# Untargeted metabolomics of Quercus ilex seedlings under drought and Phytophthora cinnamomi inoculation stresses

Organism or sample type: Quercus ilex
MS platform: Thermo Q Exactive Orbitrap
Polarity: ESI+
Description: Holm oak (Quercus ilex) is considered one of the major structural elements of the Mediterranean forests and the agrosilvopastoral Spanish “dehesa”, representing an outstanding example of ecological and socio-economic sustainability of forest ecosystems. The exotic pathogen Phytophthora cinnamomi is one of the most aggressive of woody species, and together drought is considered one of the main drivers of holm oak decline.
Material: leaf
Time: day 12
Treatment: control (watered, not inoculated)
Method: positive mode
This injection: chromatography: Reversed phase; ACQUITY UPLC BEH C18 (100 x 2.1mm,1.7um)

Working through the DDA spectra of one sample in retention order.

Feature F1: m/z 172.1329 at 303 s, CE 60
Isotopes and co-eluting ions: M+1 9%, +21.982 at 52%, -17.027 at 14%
above 30% of base peak: 67.0542 [C5H7+ loss of C4H11NO2], 109.1011 [C8H13+ loss of CH5NO2]
10-30%: 81.0698 [C6H9+ loss of C3H9NO2], 55.0544 [C4H7+ loss of C5H11NO2], 159.0130
below 10%: 95.0855 [C7H11+ loss of C2H7NO2], 130.9817, 144.9974, 155.1066 [C9H15O2+ loss of NH3], 116.9660, 158.0167, 83.0854 [C6H11+ loss of C3H7NO2], 59.0493 [C3H7O+ loss of C6H11NO], 91.0541 [C7H7+ loss of C2H11NO2], 80.9450, 69.0698 [C5H9+ loss of C4H9NO2], 144.0012, 129.9858, 115.9699, 79.0540, 119.0854, 96.9625, 65.0386, 63.9423, 55.9345, 71.0490, 93.0697, 111.0804, 79.9487, 137.0960, 57.0336, 85.0647, 62.9461, 98.9556
Call: The ion is C9H18NO2+. Estimated probability 1.00.

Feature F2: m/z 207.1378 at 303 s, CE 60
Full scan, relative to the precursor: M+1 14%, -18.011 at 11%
above 30% of base peak: 95.0854 [C7H11+ loss of C6H8O2], 67.0541 [C5H7+ loss of C8H12O2], 123.0803 [C8H11O+ loss of C5H8O]
10-30%: 91.0541 [C7H7+ loss of C6H12O2], 105.0698 [C8H9+ loss of C5H10O2], 93.0698 [C7H9+ loss of C6H10O2], 119.0854 [C9H11+ loss of C4H8O2], 149.0960 [C10H13O+ loss of C3H6O], 107.0854 [C8H11+ loss of C5H8O2], 79.0541 [C6H7+ loss of C7H12O2], 207.1378 [C13H19O2+ precursor]
below 10%: 121.1010 [C9H13+ loss of C4H6O2], 95.0490 [C6H7O+ loss of C7H12O], 55.0543 [C4H7+ loss of C9H12O2], 161.1323 [C12H17+ loss of CH2O2], 81.0697 [C6H9+ loss of C7H10O2], 189.1271 [C13H17O+ loss of H2O], 147.1166 [C11H15+ loss of C2H4O2], 85.0646 [C5H9O+ loss of C8H10O], 65.0385 [C5H5+ loss of C8H14O2], 165.1272 [C11H17O+ loss of C2H2O], 105.0447, 131.0854 [C10H11+ loss of C3H8O2], 133.1010, 109.0648, 135.1166, 121.0647, 117.0695, 113.0595, 57.0699, 69.0334, 123.1166, 137.0959, 83.0490, 103.0541, 161.0597
Call: The ion is C13H19O2+. Estimated probability 1.00.
Chance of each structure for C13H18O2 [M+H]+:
4-Oxo-b-ionone, CC(=O)C=CC1=C(C)C(=O)CCC1(C)C, p=8%
3,5,5-trimethyl-4-[(E)-3-oxobut-1-enyl]cyclohex-2-en-1-one, CC(=O)C=CC1C(C)=CC(=O)CC1(C)C, p=5%
something else, p=87%

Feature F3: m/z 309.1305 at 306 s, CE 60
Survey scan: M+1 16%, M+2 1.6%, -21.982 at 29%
above 30% of base peak: 309.1309 [C14H22NaO6+ precursor], 234.0861 [C11H15NaO4+•]
below 10%: 84.9596, 235.0910, 56.9649, 278.1122, 219.0627 [C10H12NaO4+ loss of C4H10O2], 279.1193, 91.0540, 189.0525
Call: Likely formula C14H22O6 ([M+Na]+, ion C14H22NaO6+). Estimated probability 0.97.
Chance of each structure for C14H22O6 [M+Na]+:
COc1cc(CCCO)cc(OC)c1OC(CO)CO, p=48%
something else, p=52%

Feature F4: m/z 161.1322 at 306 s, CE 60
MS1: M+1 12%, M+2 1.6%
above 30% of base peak: 119.0855 [C9H11+ loss of C3H6]
10-30%: 91.0541 [C7H7+ loss of C5H10], 105.0698 [C8H9+ loss of C4H8]
below 10%: 161.1323 [C12H17+ precursor], 133.1010 [C10H13+ loss of C2H4], 117.0697 [C9H9+ loss of C3H8], 103.0541 [C8H7+ loss of C4H10], 79.0541 [C6H7+ loss of C6H10], 104.0619, 115.0541, 105.0446, 131.0854, 55.0543, 95.0490, 93.0697
Call: The ion is C12H17+. Estimated probability 1.00.

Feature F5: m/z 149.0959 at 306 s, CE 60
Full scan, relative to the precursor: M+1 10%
above 30% of base peak: 149.0960 [C10H13O+ precursor], 91.0541 [C7H7+ loss of C3H6O], 84.9596, 105.0698 [C8H9+ loss of C2H4O], 116.0619 [C9H8+•], 121.1011 [C9H13+ loss of CO]
10-30%: 115.0541 [C9H7+ loss of CH6O], 131.0854 [C10H11+ loss of H2O], 79.0541 [C6H7+ loss of C4H6O], 93.0697 [C7H9+ loss of C3H4O], 121.0647 [C8H9O+ loss of C2H4], 56.9648, 103.0541 [C8H7+ loss of C2H6O], 105.0447, 95.0490 [C6H7O+ loss of C4H6]
below 10%: 77.0384 [C6H5+ loss of C4H8O], 129.0697, 119.0855 [C9H11+ loss of CH2O], 134.0725, 102.9702, 65.0385 [C5H5+ loss of C5H8O], 133.0760, 147.0804, 109.0647 [C7H9O+ loss of C3H4], 69.0333 [C4H5O+ loss of C6H8], 128.0619, 133.0647 [C9H9O+ loss of CH4], 106.0776, 81.0697, 107.0491, 123.0803
Call: The ion is C10H13O+. Estimated probability 0.98.

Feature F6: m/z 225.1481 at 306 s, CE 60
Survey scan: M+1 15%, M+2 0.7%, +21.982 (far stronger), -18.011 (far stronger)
above 30% of base peak: 95.0854 [C7H11+ loss of C6H10O3], 67.0541 [C5H7+ loss of C8H14O3]
10-30%: 123.0803 [C8H11O+ loss of C5H10O2], 149.0960 [C10H13O+ loss of C3H8O2], 91.0541 [C7H7+ loss of C6H14O3], 93.0698 [C7H9+ loss of C6H12O3], 119.0854 [C9H11+ loss of C4H10O3], 85.0283 [C4H5O2+ loss of C9H16O], 81.0698 [C6H9+ loss of C7H12O3], 105.0698 [C8H9+ loss of C5H12O3]
below 10%: 79.0541 [C6H7+ loss of C7H14O3], 123.1166 [C9H15+ loss of C4H6O3], 107.0854 [C8H11+ loss of C5H10O3], 85.0647 [C5H9O+ loss of C8H12O2], 121.1010 [C9H13+ loss of C4H8O3], 55.0543 [C4H7+ loss of C9H14O3], 95.0490 [C6H7O+ loss of C7H14O2], 135.1167 [C10H15+ loss of C3H6O3], 141.0908 [C8H13O2+ loss of C5H8O], 109.0647 [C7H9O+ loss of C6H12O2], 161.1323 [C12H17+ loss of CH2O2 + H2O], 147.1168, 207.1379, 57.0699, 113.0595, 105.0446, 65.0385, 109.1011, 83.0490, 165.1273, 189.1275, 69.0698, 69.0333, 131.0854, 121.0647, 97.0647
Call: Likely formula C13H20O3 ([M+H]+, ion C13H21O3+). Estimated probability 0.88.

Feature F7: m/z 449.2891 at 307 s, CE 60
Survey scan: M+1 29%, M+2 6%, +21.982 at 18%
above 30% of base peak: 95.0854 [C7H11+], 67.0541 [C5H7+]
10-30%: 123.0803 [C8H11O+], 149.0960 [C10H13O+], 119.0854 [C9H11+], 207.1379 [C13H19O2+], 93.0698 [C7H9+], 91.0541 [C7H7+], 135.1166 [C10H15+]
below 10%: 189.1272 [C13H17O+], 85.0646 [C5H9O+], 105.0698 [C8H9+], 113.0596 [C6H9O2+], 107.0854 [C8H11+], 161.1323 [C12H17+], 79.0541 [C6H7+], 121.1011 [C9H13+], 165.1273 [C11H17O+], 81.0697 [C6H9+], 95.0490 [C6H7O+], 55.0543 [C4H7+], 147.1168, 57.0699, 151.1479, 96.0887, 65.0385, 109.0646, 105.0447, 179.1430, 123.1164, 83.0490, 133.1010, 163.1118, 131.0854
Call: The ion is C26H41O6+. Estimated probability 1.00.

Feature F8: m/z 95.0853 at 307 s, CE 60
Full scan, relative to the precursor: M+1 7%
above 30% of base peak: 95.0854 [C7H11+ precursor], 67.0542 [C5H7+ loss of C2H4]
10-30%: 93.0698, 55.0543 [C4H7+ loss of C3H4]
below 10%: 65.0385 [C5H5+ loss of C2H6], 91.0542, 80.0619
Call: The ion is C7H11+. Estimated probability 1.00.

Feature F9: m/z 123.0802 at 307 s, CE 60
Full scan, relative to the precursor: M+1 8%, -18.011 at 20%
above 30% of base peak: 95.0854 [C7H11+ loss of CO], 67.0542 [C5H7+ loss of C3H4O]
10-30%: 93.0698 [C7H9+ loss of CH2O], 123.0803 [C8H11O+ precursor], 55.0543 [C4H7+ loss of C4H4O]
below 10%: 81.0698 [C6H9+ loss of C2H2O], 79.0541 [C6H7+ loss of C2H4O], 108.0569, 65.0385 [C5H5+ loss of C3H6O], 91.0541 [C7H7+ loss of CH4O], 105.0447, 95.0490 [C6H7O+ loss of C2H4], 80.0620, 77.0384, 107.0491
Call: The ion is C8H11O+. Estimated probability 1.00.

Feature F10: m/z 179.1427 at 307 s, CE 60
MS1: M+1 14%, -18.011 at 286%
above 30% of base peak: 95.0854 [C7H11+ loss of C5H8O], 179.1429 [C12H19O+ precursor], 67.0541 [C5H7+ loss of C7H12O], 83.0490 [C5H7O+ loss of C7H12], 91.0541 [C7H7+ loss of C5H12O], 123.0803 [C8H11O+ loss of C4H8], 109.1011 [C8H13+ loss of C4H6O], 151.1480 [C11H19+ loss of CO]
10-30%: 81.0698 [C6H9+ loss of C6H10O], 107.0855 [C8H11+ loss of C4H8O], 69.0698 [C5H9+ loss of C7H10O], 93.0698 [C7H9+ loss of C5H10O], 119.0854 [C9H11+ loss of C3H8O], 95.0490 [C6H7O+ loss of C6H12], 109.0647 [C7H9O+ loss of C5H10], 105.0698 [C8H9+ loss of C4H10O], 55.0543 [C4H7+ loss of C8H12O], 121.1011 [C9H13+ loss of C3H6O], 135.1166 [C10H15+ loss of C2H4O], 79.0542 [C6H7+ loss of C6H12O], 161.1322 [C12H17+ loss of H2O], 137.0962 [C9H13O+ loss of C3H6]
below 10%: 133.1011 [C10H13+ loss of C2H6O], 69.0334 [C4H5O+ loss of C8H14], 83.0854 [C6H11+ loss of C6H8O], 105.0448, 137.1326 [C10H17+ loss of C2H2O], 57.0700 [C4H9+ loss of C8H10O], 85.0645 [C5H9O+ loss of C7H10], 65.0384 [C5H5+ loss of C7H14O], 147.0442, 123.1168 [C9H15+ loss of C3H4O], 71.0855 [C5H11+ loss of C7H8O], 108.0567, 97.1010, 77.0385
Call: The ion is C12H19O+. Estimated probability 1.00.

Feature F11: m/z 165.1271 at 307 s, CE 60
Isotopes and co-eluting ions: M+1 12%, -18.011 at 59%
above 30% of base peak: 165.1272 [C11H17O+ precursor], 107.0490 [C7H7O+ loss of C4H10], 95.0490 [C6H7O+ loss of C5H10], 67.0541 [C5H7+ loss of C6H10O], 91.0541 [C7H7+ loss of C4H10O], 107.0854 [C8H11+ loss of C3H6O], 81.0698 [C6H9+ loss of C5H8O], 79.0541 [C6H7+ loss of C5H10O], 119.0854 [C9H11+ loss of C2H6O]
10-30%: 123.0802 [C8H11O+ loss of C3H6], 95.0854 [C7H11+ loss of C4H6O], 105.0698 [C8H9+ loss of C3H8O], 123.1166 [C9H15+ loss of C2H2O], 109.0646 [C7H9O+ loss of C4H8], 147.0802, 86.9926, 56.9423, 105.0447, 119.0188, 93.0698 [C7H9+ loss of C4H8O], 104.9633, 69.0333 [C4H5O+ loss of C7H12], 121.1011 [C9H13+ loss of C2H4O], 68.9821, 69.0698 [C5H9+ loss of C6H8O]
below 10%: 65.0385 [C5H5+ loss of C6H12O], 147.1165 [C11H15+ loss of H2O], 105.0031, 77.0384 [C6H5+ loss of C5H12O], 132.0567, 103.0540 [C8H7+ loss of C3H10O], 137.1324 [C10H17+ loss of CO], 83.0490 [C5H7O+ loss of C6H10], 117.0695 [C9H9+ loss of C2H8O], 118.9427, 72.9372
Call: The ion is C11H17O+. Estimated probability 1.00.

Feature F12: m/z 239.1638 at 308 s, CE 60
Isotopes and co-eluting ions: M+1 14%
above 30% of base peak: 95.0854 [C7H11+ loss of C7H12O3], 73.0647 [C4H9O+ loss of C10H14O2], 67.0541 [C5H7+ loss of C9H16O3], 119.0855 [C9H11+ loss of C5H12O3], 123.0803 [C8H11O+ loss of C6H12O2], 91.0541 [C7H7+ loss of C7H16O3]
10-30%: 105.0698 [C8H9+ loss of C6H14O3], 93.0698 [C7H9+ loss of C7H14O3], 207.1378 [C13H19O2+ loss of CH4O], 161.1324 [C12H17+ loss of C2H6O3], 79.0541 [C6H7+ loss of C8H16O3], 55.0543 [C4H7+ loss of C10H16O3], 107.0855 [C8H11+ loss of C6H12O3], 85.0646 [C5H9O+ loss of C9H14O2], 83.0491 [C5H7O+ loss of C9H16O2], 149.0961 [C10H13O+ loss of C4H10O2], 81.0698 [C6H9+ loss of C8H14O3]
below 10%: 121.1011 [C9H13+ loss of C5H10O3], 133.1010 [C10H13+ loss of C4H10O3], 147.1167 [C11H15+ loss of C3H8O3], 69.0697 [C5H9+ loss of C9H14O3], 189.1273 [C13H17O+ loss of CH6O2], 137.0960 [C9H13O+ loss of C5H10O2], 165.1272 [C11H17O+ loss of C3H6O2], 95.0490 [C6H7O+ loss of C8H16O2], 109.0646 [C7H9O+ loss of C7H14O2], 109.1010 [C8H13+ loss of C6H10O3], 179.1427 [C12H19O+ loss of C2H4O2], 105.0446, 59.0492 [C3H7O+ loss of C11H16O2], 113.0597 [C6H9O2+ loss of C8H14O], 117.0699 [C9H9+ loss of C5H14O3], 57.0700 [C4H9+ loss of C10H14O3], 115.0753 [C6H11O2+ loss of C8H12O], 65.0385 [C5H5+ loss of C9H18O3], 135.1167 [C10H15+ loss of C4H8O3]
Call: The ion is C14H23O3+. Estimated probability 1.00.

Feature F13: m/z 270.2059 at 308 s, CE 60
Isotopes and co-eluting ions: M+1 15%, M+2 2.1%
above 30% of base peak: 95.0854 [C7H11+ loss of C8H17NO3]
10-30%: 123.0796 [C8H11O+ loss of C7H17NO2], 91.0542 [C7H7+ loss of C8H21NO3], 67.0542 [C5H7+], 165.0694, 93.0701 [C7H9+ loss of C8H19NO3], 73.9978, 129.9772, 63.9297
Call: The ion is C15H28NO3+. Estimated probability 0.95.

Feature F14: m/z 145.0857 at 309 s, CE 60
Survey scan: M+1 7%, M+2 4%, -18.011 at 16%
above 30% of base peak: 71.0491 [C4H7O+ loss of C3H6O2]
10-30%: 85.0647 [C5H9O+ loss of C2H4O2]
below 10%: 127.0752 [C7H11O2+ loss of H2O], 113.0597 [C6H9O2+ loss of CH4O], 67.0542 [C5H7+ loss of C2H6O3], 99.0441 [C5H7O2+ loss of C2H6O], 53.0024, 57.0701, 69.0335, 85.0283, 145.0861 [C7H13O3+ precursor], 105.0699, 84.9596, 55.0544, 95.0492, 127.0390
Call: The ion is C7H13O3+. Estimated probability 1.00.

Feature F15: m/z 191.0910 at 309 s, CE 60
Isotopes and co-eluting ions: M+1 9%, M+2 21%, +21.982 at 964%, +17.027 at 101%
above 30% of base peak: 71.0491 [C4H7O+ loss of C4H8O4], 145.0858 [C7H13O3+ loss of CH2O2]
10-30%: 127.0753 [C7H11O2+ loss of CH2O2 + H2O], 131.0702 [C6H11O3+ loss of C2H4O2], 85.0647 [C5H9O+ loss of C3H6O4], 67.0542 [C5H7+ loss of C3H8O5]
below 10%: 113.0596 [C6H9O2+ loss of C2H6O3], 55.9345, 95.0491 [C6H7O+ loss of C2H8O4], 91.0541 [C7H7+ loss of CH8O5], 133.1014, 65.0386, 128.9509, 107.0855, 103.0541, 53.0023, 90.9475, 55.0544, 105.0697
Call: Likely formula C8H14O5 ([M+H]+, ion C8H15O5+). Estimated probability 0.99.
Chance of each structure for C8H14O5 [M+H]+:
3-hydroxy-3-methoxycarbonyl-4-methylpentanoic acid, COC(=O)C(O)(CC(=O)O)C(C)C, p=21%
COC(=O)CC(O)(C(=O)O)C(C)C (in silico), p=3%
something else, p=76%

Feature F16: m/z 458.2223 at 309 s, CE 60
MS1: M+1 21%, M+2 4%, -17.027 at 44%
above 30% of base peak: 145.0859 [C7H13O3+], 71.0491 [C4H7O+]
10-30%: 127.0752 [C7H11O2+]
below 10%: 85.0647 [C5H9O+], 131.0702 [C6H11O3+], 113.0595 [C6H9O2+], 97.0283 [C5H5O2+], 81.0334 [C5H5O+], 69.0334 [C4H5O+], 146.0892, 85.0283, 127.0391, 191.0913, 67.0541, 95.0492
Call: Likely formula C18H32O12 ([M+NH4]+, ion C18H36NO12+). Class: Saccharolipids. Estimated probability 0.86.

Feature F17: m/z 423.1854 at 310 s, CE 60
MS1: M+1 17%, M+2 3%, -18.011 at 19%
above 30% of base peak: 145.0858 [C7H13O3+], 71.0490 [C4H7O+], 127.0752 [C7H11O2+]
10-30%: 117.0544 [C5H9O3+], 97.0283 [C5H5O2+], 85.0647 [C5H9O+], 81.0334 [C5H5O+], 69.0334 [C4H5O+], 127.0387 [C6H7O3+], 85.0283 [C4H5O2+]
below 10%: 113.0597 [C6H9O2+], 89.0595 [C4H9O2+], 109.0283 [C6H5O2+], 67.0541 [C5H7+], 131.0701 [C6H11O3+], 99.0441 [C5H7O2+], 95.0492 [C6H7O+], 173.0814, 53.0026, 53.0390, 146.0895, 155.0710, 57.0338, 129.0551, 72.0526, 243.1232
Call: Tentative composition C18H31O11+. Estimated probability 0.81.

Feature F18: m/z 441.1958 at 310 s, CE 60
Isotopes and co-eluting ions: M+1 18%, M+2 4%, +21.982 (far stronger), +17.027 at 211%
above 30% of base peak: 145.0859 [C7H13O3+], 71.0491 [C4H7O+]
10-30%: 127.0752 [C7H11O2+], 131.0702 [C6H11O3+], 85.0647 [C5H9O+]
below 10%: 97.0284 [C5H5O2+], 113.0599 [C6H9O2+], 69.0334 [C4H5O+], 81.0334 [C5H5O+], 85.0282 [C4H5O2+], 127.0390 [C6H7O3+], 95.0489 [C6H7O+], 67.0542, 146.0892, 109.0283, 89.0598
Call: Likely formula C18H32O12 ([M+H]+, ion C18H33O12+). Estimated probability 0.97.
